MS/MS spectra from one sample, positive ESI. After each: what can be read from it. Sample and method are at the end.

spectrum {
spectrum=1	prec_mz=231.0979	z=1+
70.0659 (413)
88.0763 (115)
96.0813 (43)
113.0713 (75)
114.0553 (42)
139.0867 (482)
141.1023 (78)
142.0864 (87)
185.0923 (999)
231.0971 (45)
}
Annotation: Composition C9H15N2O5+; not identified further. Class: Carboxylic acids and derivatives. RT 19 s.

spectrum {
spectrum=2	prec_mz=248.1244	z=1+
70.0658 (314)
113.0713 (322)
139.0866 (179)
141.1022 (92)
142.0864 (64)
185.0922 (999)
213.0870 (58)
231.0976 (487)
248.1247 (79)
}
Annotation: [M+H]+ of C9H17N3O5; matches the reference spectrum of CC(NC(CCCNC(N)=O)C(=O)O)C(=O)O. Regioisomers cannot be ruled out by MS2. RT 20 s.

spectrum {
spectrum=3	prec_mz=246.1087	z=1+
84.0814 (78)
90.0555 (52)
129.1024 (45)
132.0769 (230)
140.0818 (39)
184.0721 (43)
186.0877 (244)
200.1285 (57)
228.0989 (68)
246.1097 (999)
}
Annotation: Composition C9H16N3O5+; not identified further. RT 21 s.

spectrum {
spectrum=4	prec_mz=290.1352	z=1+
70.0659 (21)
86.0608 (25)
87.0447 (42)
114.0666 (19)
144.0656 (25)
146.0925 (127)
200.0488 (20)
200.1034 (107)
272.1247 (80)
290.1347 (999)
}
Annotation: Composition C11H20N3O6+; not identified further. RT 21 s.

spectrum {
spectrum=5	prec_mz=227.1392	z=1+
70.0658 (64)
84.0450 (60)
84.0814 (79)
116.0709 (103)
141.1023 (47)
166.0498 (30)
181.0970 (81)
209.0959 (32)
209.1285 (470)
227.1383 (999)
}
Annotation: Likely formula C11H18N2O3 ([M+H]+, ion C11H19N2O3+). RT 22 s.

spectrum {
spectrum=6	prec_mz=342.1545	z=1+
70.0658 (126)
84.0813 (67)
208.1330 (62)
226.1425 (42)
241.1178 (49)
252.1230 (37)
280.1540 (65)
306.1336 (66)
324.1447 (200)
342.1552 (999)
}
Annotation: Best ion formula, uncertain: C16H24NO7+. RT 22 s.

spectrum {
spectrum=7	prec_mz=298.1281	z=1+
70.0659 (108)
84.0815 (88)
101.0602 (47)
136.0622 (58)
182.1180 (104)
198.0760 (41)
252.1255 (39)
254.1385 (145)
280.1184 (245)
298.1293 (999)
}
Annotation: Composition C14H20NO6+; not identified further. RT 22 s.
Ranked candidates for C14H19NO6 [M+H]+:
  0.15 O=C(O)CCCC(NCCc1ccc(O)c(O)c1)C(=O)O
  0.10 CC(C)C(NC(Cc1ccc(O)c(O)c1)C(=O)O)C(=O)O
  0.04 O=C(O)CCCCNC(Cc1ccc(O)c(O)c1)C(=O)O (in silico)
  0.71 something else

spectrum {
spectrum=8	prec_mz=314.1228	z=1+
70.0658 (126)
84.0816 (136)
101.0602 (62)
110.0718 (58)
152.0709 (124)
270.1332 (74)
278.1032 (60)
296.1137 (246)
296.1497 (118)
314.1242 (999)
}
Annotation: Best ion formula, uncertain: C14H20NO7+. RT 23 s.

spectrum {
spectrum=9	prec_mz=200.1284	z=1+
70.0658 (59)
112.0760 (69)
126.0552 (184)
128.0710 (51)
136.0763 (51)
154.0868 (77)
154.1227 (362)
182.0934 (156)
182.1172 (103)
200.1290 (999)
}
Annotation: Likely formula C10H17NO3 ([M+H]+, ion C10H18NO3+). RT 23 s.

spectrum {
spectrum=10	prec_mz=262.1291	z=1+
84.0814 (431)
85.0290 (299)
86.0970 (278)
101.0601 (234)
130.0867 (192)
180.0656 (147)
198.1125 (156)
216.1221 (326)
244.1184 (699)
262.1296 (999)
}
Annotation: Level 3: CAR 4:1;O2 | C11H19NO6 | [M+H]+. The places of the oxygens and of any double bond are not determined. RT 23 s.

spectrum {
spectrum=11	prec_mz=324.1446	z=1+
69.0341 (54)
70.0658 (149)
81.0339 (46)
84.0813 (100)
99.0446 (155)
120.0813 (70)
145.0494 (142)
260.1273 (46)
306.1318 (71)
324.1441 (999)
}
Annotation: Best ion formula, uncertain: C16H22NO6+. RT 23 s.

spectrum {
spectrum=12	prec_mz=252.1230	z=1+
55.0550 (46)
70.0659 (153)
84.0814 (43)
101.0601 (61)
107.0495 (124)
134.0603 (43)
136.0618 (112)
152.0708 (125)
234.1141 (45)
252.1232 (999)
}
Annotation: Composition C13H18NO4+; not identified further. RT 24 s.

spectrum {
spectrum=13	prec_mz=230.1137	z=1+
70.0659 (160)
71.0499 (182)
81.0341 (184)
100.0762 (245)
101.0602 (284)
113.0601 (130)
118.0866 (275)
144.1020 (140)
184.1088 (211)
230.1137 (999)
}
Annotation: Composition C9H16N3O4+; not identified further. RT 24 s.

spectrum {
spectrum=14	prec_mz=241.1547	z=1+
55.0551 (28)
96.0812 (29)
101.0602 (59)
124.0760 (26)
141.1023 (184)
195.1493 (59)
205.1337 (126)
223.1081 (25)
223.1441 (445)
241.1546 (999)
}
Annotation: Composition C12H21N2O3+; not identified further. RT 25 s.
Ranked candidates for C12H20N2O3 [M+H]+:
  0.17 O=C(O)CCCCN1CCCC2C(=O)NCC21
  0.83 something else

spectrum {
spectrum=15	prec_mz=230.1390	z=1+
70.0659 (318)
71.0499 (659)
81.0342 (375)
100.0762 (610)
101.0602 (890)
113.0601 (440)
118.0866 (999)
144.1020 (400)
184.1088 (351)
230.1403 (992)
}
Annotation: Likely formula C11H19NO4 ([M+H]+, ion C11H20NO4+). RT 25 s.
Ranked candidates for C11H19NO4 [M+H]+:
  0.26 3-methyl-2-(5-oxohexanoylamino)butanoic acid, CC(=O)CCCC(=O)NC(C(=O)O)C(C)C
  0.04 CCCC(=O)CC(=O)NC(C(=O)O)C(C)C (in silico)
  0.70 something else

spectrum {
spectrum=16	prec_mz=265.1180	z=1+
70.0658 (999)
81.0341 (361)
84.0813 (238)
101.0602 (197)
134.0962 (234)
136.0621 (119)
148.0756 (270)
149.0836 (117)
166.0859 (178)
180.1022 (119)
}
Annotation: Best ion formula, uncertain: C13H17N2O4+. RT 26 s.

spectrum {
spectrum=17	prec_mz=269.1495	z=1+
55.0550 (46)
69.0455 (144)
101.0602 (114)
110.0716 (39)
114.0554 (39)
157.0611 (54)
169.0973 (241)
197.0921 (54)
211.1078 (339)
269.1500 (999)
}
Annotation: Best ion formula, uncertain: C13H21N2O4+. RT 27 s.

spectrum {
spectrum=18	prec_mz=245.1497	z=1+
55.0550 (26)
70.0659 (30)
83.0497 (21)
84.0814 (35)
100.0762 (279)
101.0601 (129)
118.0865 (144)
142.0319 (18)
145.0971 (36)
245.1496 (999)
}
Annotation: Composition C11H21N2O4+; not identified further. RT 27 s.

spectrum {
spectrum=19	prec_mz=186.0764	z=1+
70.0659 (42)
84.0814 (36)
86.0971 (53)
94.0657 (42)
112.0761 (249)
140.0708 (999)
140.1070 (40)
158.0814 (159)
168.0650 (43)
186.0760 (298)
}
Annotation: Composition C8H12NO4+; not identified further. RT 28 s.

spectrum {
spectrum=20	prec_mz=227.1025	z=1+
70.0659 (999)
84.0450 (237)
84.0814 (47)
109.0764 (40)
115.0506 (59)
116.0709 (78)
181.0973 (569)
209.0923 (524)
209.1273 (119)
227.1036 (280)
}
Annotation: Composition C10H15N2O4+; not identified further. RT 28 s.

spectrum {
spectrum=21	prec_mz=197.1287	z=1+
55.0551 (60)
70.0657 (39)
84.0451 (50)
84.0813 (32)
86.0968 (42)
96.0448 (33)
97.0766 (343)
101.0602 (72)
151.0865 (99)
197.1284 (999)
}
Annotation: Best ion formula, uncertain: C10H17N2O2+. RT 30 s.

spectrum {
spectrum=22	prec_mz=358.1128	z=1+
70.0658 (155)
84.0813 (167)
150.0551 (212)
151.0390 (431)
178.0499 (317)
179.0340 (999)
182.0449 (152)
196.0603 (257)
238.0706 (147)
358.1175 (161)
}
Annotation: Composition C15H20NO9+; not identified further. RT 31 s.

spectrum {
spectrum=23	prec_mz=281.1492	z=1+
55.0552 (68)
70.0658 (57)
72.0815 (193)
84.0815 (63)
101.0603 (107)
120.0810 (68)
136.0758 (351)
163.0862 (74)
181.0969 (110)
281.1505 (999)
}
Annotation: Likely formula C14H20N2O4 ([M+H]+, ion C14H21N2O4+). Class: Carboxylic acids and derivatives. RT 32 s.

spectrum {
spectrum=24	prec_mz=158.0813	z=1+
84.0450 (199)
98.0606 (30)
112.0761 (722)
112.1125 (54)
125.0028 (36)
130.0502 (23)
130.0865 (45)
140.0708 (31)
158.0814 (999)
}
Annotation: Composition C7H12NO3+; not identified further. RT 33 s.
Ranked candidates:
  0.10 2-(ethylamino)pentanedioic acid, CCNC(CCC(=O)O)C(=O)O as [M+H-H2O]+
  0.06 1-ethyl-5-oxopyrrolidine-2-carboxylic acid, CCN1C(=O)CCC1C(=O)O as [M+H]+
  0.84 something else

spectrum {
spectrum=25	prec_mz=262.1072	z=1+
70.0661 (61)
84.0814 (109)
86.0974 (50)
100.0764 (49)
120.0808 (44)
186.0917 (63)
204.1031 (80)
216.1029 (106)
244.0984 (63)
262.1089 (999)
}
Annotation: Composition C14H16NO4+; not identified further. RT 33 s.

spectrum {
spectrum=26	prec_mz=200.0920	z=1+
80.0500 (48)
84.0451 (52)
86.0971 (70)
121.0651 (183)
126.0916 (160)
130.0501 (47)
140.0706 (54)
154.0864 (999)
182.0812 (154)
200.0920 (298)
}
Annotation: Composition C9H14NO4+; not identified further. Class: Carboxylic acids and derivatives. RT 34 s.

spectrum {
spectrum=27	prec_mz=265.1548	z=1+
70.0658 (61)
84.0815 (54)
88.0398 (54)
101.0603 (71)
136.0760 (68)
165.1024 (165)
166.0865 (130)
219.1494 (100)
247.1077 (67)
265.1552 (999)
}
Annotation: Composition C14H21N2O3+; not identified further. RT 34 s.

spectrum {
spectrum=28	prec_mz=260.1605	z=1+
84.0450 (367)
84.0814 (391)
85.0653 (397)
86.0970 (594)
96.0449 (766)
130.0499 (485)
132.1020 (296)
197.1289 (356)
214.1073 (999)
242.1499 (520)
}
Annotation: Likely formula C11H21N3O4 ([M+H]+, ion C11H22N3O4+). Class: Carboxylic acids and derivatives. RT 34 s.
Ranked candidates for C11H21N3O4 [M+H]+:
  0.07 Gln-Ile, CCC(C)C(NC(=O)C(N)CCC(N)=O)C(=O)O
  0.06 Gln-Leu, CC(C)CC(NC(=O)C(N)CCC(N)=O)C(=O)O
  0.87 something else

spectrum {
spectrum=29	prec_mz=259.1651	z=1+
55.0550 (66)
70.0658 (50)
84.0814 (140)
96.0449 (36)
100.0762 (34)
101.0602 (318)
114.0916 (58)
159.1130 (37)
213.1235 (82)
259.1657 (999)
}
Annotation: Composition C12H23N2O4+; not identified further. RT 35 s.

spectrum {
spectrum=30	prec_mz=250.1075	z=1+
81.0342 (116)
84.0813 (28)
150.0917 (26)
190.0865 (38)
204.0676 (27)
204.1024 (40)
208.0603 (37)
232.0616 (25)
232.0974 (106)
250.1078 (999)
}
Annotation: Best ion formula, uncertain: C13H16NO4+. RT 36 s.

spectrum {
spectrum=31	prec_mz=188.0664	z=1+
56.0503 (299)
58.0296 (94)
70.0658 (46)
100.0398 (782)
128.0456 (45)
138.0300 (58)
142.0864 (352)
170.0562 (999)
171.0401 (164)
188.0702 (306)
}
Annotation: Composition C6H10N3O4+; not identified further. RT 37 s.

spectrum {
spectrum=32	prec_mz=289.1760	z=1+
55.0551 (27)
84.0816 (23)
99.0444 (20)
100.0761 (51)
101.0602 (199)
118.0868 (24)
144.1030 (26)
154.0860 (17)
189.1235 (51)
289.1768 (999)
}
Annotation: Composition C13H25N2O5+; not identified further. RT 37 s.

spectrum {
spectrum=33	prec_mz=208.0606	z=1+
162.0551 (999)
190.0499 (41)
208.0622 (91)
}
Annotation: Composition C10H10NO4+; not identified further. RT 37 s.

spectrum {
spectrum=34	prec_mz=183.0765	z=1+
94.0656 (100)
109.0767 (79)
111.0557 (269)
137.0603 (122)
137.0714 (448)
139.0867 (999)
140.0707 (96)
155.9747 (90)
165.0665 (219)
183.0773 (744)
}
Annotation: Composition C8H11N2O3+; not identified further. RT 38 s.

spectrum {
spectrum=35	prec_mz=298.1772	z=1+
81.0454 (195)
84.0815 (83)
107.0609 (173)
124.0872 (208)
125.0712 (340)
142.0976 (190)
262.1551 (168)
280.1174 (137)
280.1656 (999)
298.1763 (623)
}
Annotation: Likely formula C14H23N3O4 ([M+H]+, ion C14H24N3O4+). RT 38 s.
Ranked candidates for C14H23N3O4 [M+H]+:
  0.20 O=C(O)CCCCCCC(=O)NC(CO)Cc1cnc[nH]1 (in silico)
  0.80 something else

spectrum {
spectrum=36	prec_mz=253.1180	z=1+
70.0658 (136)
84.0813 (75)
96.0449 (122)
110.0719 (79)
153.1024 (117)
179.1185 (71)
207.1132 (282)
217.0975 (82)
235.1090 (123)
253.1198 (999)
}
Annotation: Likely formula C12H16N2O4 ([M+H]+, ion C12H17N2O4+). RT 39 s.
Ranked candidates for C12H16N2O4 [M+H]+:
  0.05 NC(CCCCn1c(C=O)ccc1C=O)C(=O)O (in silico)
  0.04 CCCN=CC=C1C=C(C(=O)O)NC(C(=O)O)C1
  0.04 3-ethyl-2,5-pyrazinedipropanoic acid, CCc1nc(CCC(=O)O)cnc1CCC(=O)O
  0.87 something else

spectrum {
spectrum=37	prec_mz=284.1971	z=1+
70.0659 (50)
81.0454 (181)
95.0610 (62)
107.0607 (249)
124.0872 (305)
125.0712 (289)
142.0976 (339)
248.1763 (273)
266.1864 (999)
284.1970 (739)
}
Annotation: Likely formula C14H25N3O3 ([M+H]+, ion C14H26N3O3+). RT 39 s.
Ranked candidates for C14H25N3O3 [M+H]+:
  0.07 CCCCCC(O)CC(=O)NC(CO)Cc1cnc[nH]1 (in silico)
  0.03 CCC(O)CCCCC(=O)NC(CO)Cc1cnc[nH]1 (in silico)
  0.03 O=C(CCCCCCCO)NC(CO)Cc1cnc[nH]1 (in silico)
  0.87 something else

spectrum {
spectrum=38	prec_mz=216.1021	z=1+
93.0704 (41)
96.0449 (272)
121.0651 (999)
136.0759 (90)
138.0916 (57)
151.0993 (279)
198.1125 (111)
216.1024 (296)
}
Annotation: Best ion formula, uncertain: C13H14NO2+. RT 40 s.
Ranked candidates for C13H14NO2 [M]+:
  0.16 Oc1ccc(CC[n+]2cccc(O)c2)cc1 (in silico)
  0.84 something else

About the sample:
Source: Homo sapiens
Acquired on: Q Exactive
Study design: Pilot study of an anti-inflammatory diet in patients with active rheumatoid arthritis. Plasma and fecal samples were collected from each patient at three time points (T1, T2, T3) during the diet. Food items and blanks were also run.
Clinical group: rheumatoid arthritis
Material: feces
Time: visit T2
Treatment: anti-inflammatory diet
Method: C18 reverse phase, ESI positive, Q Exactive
Extract: methanol-water (1:1)
Title: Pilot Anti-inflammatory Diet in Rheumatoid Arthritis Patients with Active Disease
